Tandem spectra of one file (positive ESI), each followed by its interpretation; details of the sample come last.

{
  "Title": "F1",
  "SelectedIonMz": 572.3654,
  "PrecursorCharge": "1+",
  "data": {"86.0970": [100, "C5H12N+"], "116.0709": [20, "C5H10NO2+"], "185.1648": [23, "C10H21N2O+"], "199.1804": [20, "C11H23N2O+"], "201.1233": [34, "C9H17N2O3+"], "213.1597": [16, "C11H21N2O2+"], "215.1389": [26, "C10H19N2O3+"], "227.1752": [15, "C12H23N2O2+"], "229.1184": [24, "C10H17N2O4+"], "328.1864": [28, "C15H26N3O5+"]}
}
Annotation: Ion C27H50N5O8+, likely [M+H]+ of C27H49N5O8; structure open. Observed at 344 s.

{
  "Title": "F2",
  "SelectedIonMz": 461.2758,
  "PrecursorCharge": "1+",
  "data": {"86.0970": [87, "C5H12N+"], "120.0810": [100, "C8H10N+"], "130.0864": [49, "C6H12NO2+"], "141.1022": [77, "C7H13N2O+"], "169.0971": [91, "C8H13N2O2+"], "180.1019": [67, "C10H14NO2+"], "183.1492": [52, "C10H19N2O+"], "211.1441": [51, "C11H19N2O2+"], "348.1918": [53, "C18H26N3O4+"], "461.2758": [47, "precursor"]}
}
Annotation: Ion C24H37N4O5+, likely [M+H]+ of C24H36N4O5; structure open. Observed at 348 s.
Structure candidates for C24H36N4O5 [M+H]+, most likely first: 0.10 COC(=O)C(Cc1ccccc1)NC(=O)C(C)NC(=O)C1CCCN1C(=O)C(N)CC(C)C (in silico); 0.05 CCC(C)C(N)C(=O)N1CCCC1C(=O)NC(C)C(=O)NC(Cc1ccccc1)C(=O)OC (in silico); 0.85 other

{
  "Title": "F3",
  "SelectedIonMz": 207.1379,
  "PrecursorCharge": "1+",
  "data": {"105.0702": [14, "C8H9+"], "119.0857": [15, "C9H11+ (loss of C4H8O2)"], "133.0648": [10, "C9H9O+ (loss of C4H10O)"], "133.1012": [9, "C10H13+ (loss of C3H6O2)"], "143.0855": [9, "C11H11+ (loss of C2H8O2)"], "147.0804": [19, "C10H11O+ (loss of C3H8O)"], "161.0961": [11, "C11H13O+ (loss of C2H6O)"], "163.1117": [22, "C11H15O+ (loss of C2H4O)"], "189.1273": [17, "C13H17O+ (loss of H2O)"], "207.1378": [100, "precursor"]}
}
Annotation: The ion is C13H19O2+. Observed at 348 s.

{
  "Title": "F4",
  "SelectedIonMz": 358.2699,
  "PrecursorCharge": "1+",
  "data": {"84.0449": 3, "86.0969": [100, "C5H12N+"], "99.0445": 2, "116.0708": 4, "120.0811": 2, "146.1175": [37, "C7H16NO2+"], "185.1647": [77, "C10H21N2O+"], "213.1596": [26, "C11H21N2O2+"], "245.1857": 4, "259.2013": 4}
}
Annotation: Ion C18H36N3O4+, likely [M+H]+ of C18H35N3O4; structure open. Class: Polypeptides. Observed at 351 s.

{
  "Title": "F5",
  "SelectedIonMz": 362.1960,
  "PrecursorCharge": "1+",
  "data": {"91.0547": [80, "C7H7+"], "129.0699": [28, "C10H9+"], "131.0856": [43, "C10H11+"], "141.0698": [20, "C11H9+"], "159.0803": [25, "C11H11O+"], "223.1480": [26, "C17H19+"], "251.1428": [21, "C18H19O+"], "268.1693": [38, "C18H22NO+ (loss of C2H6O4)"], "344.1855": [33, "C20H26NO4+ (loss of H2O)"], "362.1958": [100, "precursor"]}
}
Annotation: The ion is C20H28NO5+. Observed at 351 s.

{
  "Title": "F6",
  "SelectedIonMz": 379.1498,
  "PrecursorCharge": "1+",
  "data": {"217.0972": [9, "C12H13N2O2+"], "241.0970": [14, "C14H13N2O2+"], "245.0920": [8, "C13H13N2O3+"], "254.1019": [8, "C12H16NO5+"], "259.1074": [17, "C14H15N2O3+"], "273.1229": [20, "C15H17N2O3+"], "291.1335": [56, "C15H19N2O4+ (loss of C3H4O3)"], "319.1281": [10, "C16H19N2O5+ (loss of C2H4O2)"], "351.1547": [24, "C17H23N2O6+ (loss of CO)"], "379.1491": [100, "precursor"]}
}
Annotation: Best ion formula, uncertain: C18H23N2O7+. Observed at 352 s.

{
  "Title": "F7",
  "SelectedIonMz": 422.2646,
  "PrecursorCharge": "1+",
  "data": {"86.0969": [74, "C5H12N+"], "102.0552": [14, "C4H8NO2+"], "120.0808": [71, "C8H10N+"], "136.0756": [68, "C8H10NO+"], "146.1174": [28, "C7H16NO2+"], "170.1173": [22, "C9H16NO2+"], "180.1017": [43, "C10H14NO2+"], "215.1388": [100, "C10H19N2O3+"], "217.0969": [33, "C12H13N2O2+"], "249.1591": [35, "C14H21N2O2+"]}
}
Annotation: Ion C22H36N3O5+, likely [M+H]+ of C22H35N3O5; structure open. Observed at 352 s.

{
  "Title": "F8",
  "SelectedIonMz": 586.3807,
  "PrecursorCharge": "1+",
  "data": {"86.0969": [100, "C5H12N+"], "116.0709": [21, "C5H10NO2+"], "162.0760": [37, "C6H12NO4+"], "171.1491": [51, "C9H19N2O+"], "199.1441": [68, "C10H19N2O2+"], "199.1804": [30, "C11H23N2O+"], "215.1390": [16, "C10H19N2O3+"], "227.1753": [20, "C12H23N2O2+"], "275.1599": [15, "C12H23N2O5+"], "312.2278": [40, "C16H30N3O3+"]}
}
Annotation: Ion C28H52N5O8+, likely [M+H]+ of C28H51N5O8; structure open. Observed at 353 s.

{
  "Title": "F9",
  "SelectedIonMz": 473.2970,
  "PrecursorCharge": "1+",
  "data": {"84.0449": [17, "C4H6NO+"], "86.0970": [100, "C5H12N+"], "116.0709": [38, "C5H10NO2+"], "146.1175": [47, "C7H16NO2+"], "155.0814": [17, "C7H11N2O2+"], "187.1077": [36, "C8H15N2O3+"], "201.1232": [24, "C9H17N2O3+"], "215.1027": [41, "C9H15N2O4+"], "229.1186": [15, "C10H17N2O4+"], "259.2014": [21, "C13H27N2O3+"]}
}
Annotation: Ion C22H41N4O7+, likely [M+H]+ of C22H40N4O7; structure open. Observed at 353 s.

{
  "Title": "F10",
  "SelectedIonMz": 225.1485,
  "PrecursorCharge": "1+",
  "data": {"99.0444": [95, "C5H7O2+"], "107.0858": [39, "C8H11+"], "109.0651": [38, "C7H9O+"], "123.0806": [35, "C8H11O+"], "123.1169": [42, "C9H15+"], "147.0803": [92, "C10H11O+ (loss of C3H10O2)"], "165.0909": [100, "C10H13O2+ (loss of C3H8O)"], "167.1065": [40, "C10H15O2+ (loss of C3H6O)"], "183.1378": [37, "C11H19O2+ (loss of C2H2O)"], "225.1478": [33, "precursor"]}
}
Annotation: The ion is C13H21O3+. Observed at 356 s.

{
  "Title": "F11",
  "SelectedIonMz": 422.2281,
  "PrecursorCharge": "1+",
  "data": {"86.0969": [63, "C5H12N+"], "102.0553": [17, "C4H8NO2+"], "120.0809": [90, "C8H10N+"], "130.0651": [27, "C9H8N+"], "136.0756": [35, "C8H10NO+"], "146.1175": [32, "C7H16NO2+"], "180.1018": [21, "C10H14NO2+"], "215.1389": [46, "C10H19N2O3+"], "217.0972": [22, "C12H13N2O2+"], "249.1229": [100, "C13H17N2O3+"]}
}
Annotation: Ion C21H32N3O6+, likely [M+H]+ of C21H31N3O6; structure open. Observed at 358 s.

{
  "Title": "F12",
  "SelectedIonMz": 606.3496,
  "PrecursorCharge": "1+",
  "data": {"84.0449": [20, "C4H6NO+"], "86.0970": [100, "C5H12N+"], "116.0708": [63, "C5H10NO2+"], "120.0809": [68, "C8H10N+"], "211.1442": [21, "C11H19N2O2+"], "229.1545": [20, "C11H21N2O3+"], "233.1648": [59, "C14H21N2O+"], "261.1595": [54, "C15H21N2O2+"], "328.1864": [14, "C15H26N3O5+"], "404.2177": [43, "C21H30N3O5+"]}
}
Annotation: Ion C30H48N5O8+, likely [M+H]+ of C30H47N5O8; structure open. Observed at 359 s.

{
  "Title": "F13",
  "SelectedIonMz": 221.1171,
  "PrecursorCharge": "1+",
  "data": {"85.0289": 28, "121.0649": [44, "C8H9O+"], "137.0961": [68, "C9H13O+ (loss of C4H4O2)"], "147.0440": 34, "147.0804": [34, "C10H11O+ (loss of C3H6O2)"], "161.0959": [73, "C11H13O+ (loss of C2H4O2)"], "163.0752": [38, "C10H11O2+ (loss of C3H6O)"], "179.1062": [37, "C11H15O2+ (loss of C2H2O)"], "203.1064": [37, "C13H15O2+ (loss of H2O)"], "221.1167": [100, "precursor"]}
}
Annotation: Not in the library, but it fragments like Eremofortin B (CC(C)=C1CC2(C)C(=CC1=O)C1OC1C(O)C2C) offset by -28.0313 = -C2H4. Ion C13H17O3+, neutral C13H16O3. The formula is firmer than the structure. Observed at 359 s.

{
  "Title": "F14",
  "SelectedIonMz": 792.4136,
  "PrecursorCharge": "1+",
  "data": {"86.0969": [17, "C5H12N+"], "116.0708": [28, "C5H10NO2+"], "219.1491": [100, "C13H19N2O+"], "240.0977": [15, "C10H14N3O4+"], "247.1440": [83, "C14H19N2O2+"], "258.1083": [17, "C10H16N3O5+"], "271.1649": [15, "C13H23N2O4+"], "390.2020": [47, "C20H28N3O5+"], "504.2451": 38, "647.3031": [31, "C30H43N6O10+"]}
}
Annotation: Ion C37H58N7O12+, likely [M+H]+ of C37H57N7O12; structure open. Observed at 359 s.

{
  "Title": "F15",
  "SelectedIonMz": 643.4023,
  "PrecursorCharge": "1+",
  "data": {"86.0970": [100, "C5H12N+"], "116.0708": [14, "C5H10NO2+"], "146.1175": [11, "C7H16NO2+"], "157.1336": [29, "C8H17N2O+"], "185.1286": [26, "C9H17N2O2+"], "185.1648": [28, "C10H21N2O+"], "201.1233": [16, "C9H17N2O3+"], "213.1597": [24, "C11H21N2O2+"], "229.1183": [12, "C10H17N2O4+"], "399.2226": 11}
}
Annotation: Ion C30H55N6O9+, likely [M+H]+ of C30H54N6O9; structure open. Observed at 360 s.

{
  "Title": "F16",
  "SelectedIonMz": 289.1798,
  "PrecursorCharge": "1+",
  "data": {"107.0494": [45, "C7H7O+"], "107.0858": [38, "C8H11+"], "109.0650": [29, "C7H9O+"], "121.1013": [34, "C9H13+"], "125.0962": [28, "C8H13O+"], "149.0597": [100, "C9H9O2+"], "149.0959": [29, "C10H13O+"], "167.1066": [75, "C10H15O2+"], "247.1690": [40, "C16H23O2+ (loss of C2H2O)"], "289.1790": [54, "precursor"]}
}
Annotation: The ion is C18H25O3+. Observed at 363 s.

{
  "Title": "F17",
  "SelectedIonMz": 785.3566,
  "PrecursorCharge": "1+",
  "data": {"104.0532": [49, "C4H10NS+"], "158.0998": [41, "C8H16NS+"], "201.0694": 29, "201.1233": [37, "C9H17N2O3+"], "203.1212": [100, "C9H19N2OS+"], "231.1161": 67, "233.0954": 35, "261.0903": 63, "360.1586": [52, "C15H26N3O5S+"], "491.1992": 25}
}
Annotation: Ion C35H57N6O10S2+, likely [M+H]+ of C35H56N6O10S2; structure open. Observed at 364 s.

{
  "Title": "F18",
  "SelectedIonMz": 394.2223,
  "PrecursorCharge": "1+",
  "data": {"86.0970": [27, "C5H12N+"], "91.0547": [82, "C7H7+"], "105.0702": [30, "C8H9+"], "120.0809": [43, "C8H10N+"], "150.0913": [43, "C9H12NO+"], "158.0964": [35, "C11H12N+"], "268.1694": [58, "C18H22NO+"], "358.2013": [25, "C21H28NO4+ (loss of 2 H2O)"], "376.2120": [70, "C21H30NO5+ (loss of H2O)"], "394.2213": [100, "precursor"]}
}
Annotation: Ion C21H32NO6+, likely [M+H]+ of C21H31NO6; structure open. Observed at 364 s.

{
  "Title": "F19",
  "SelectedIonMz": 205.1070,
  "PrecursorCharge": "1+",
  "data": {"87.0446": [100, "C4H7O2+"], "101.0601": [90, "C5H9O2+"], "105.0702": [7, "C8H9+"], "117.0702": 9, "119.0705": [47, "C5H11O3+ (loss of C4H6O2)"], "131.0857": 16, "145.0648": 10, "145.1012": 18, "149.0598": 10, "159.1168": 8}
}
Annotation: Ion C9H17O5+, likely [M+H]+ of C9H16O5; structure open. Observed at 366 s.

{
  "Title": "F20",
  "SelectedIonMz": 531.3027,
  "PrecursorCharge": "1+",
  "data": {"86.0970": [100, "C5H12N+"], "116.0709": [47, "C5H10NO2+"], "146.1176": [34, "C7H16NO2+"], "181.0608": [36, "C8H9N2O3+"], "213.0870": [50, "C9H13N2O4+"], "215.1390": [28, "C10H19N2O3+"], "227.1026": [29, "C10H15N2O4+"], "245.1131": [51, "C10H17N2O5+"], "255.0974": [49, "C11H15N2O5+"], "273.1080": [69, "C11H17N2O6+"]}
}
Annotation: Ion C24H43N4O9+, likely [M+H]+ of C24H42N4O9; structure open. Class: Polypeptides. Observed at 368 s.

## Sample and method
Source given for the study: environmental samples
Instrument: Q Exactive
Sample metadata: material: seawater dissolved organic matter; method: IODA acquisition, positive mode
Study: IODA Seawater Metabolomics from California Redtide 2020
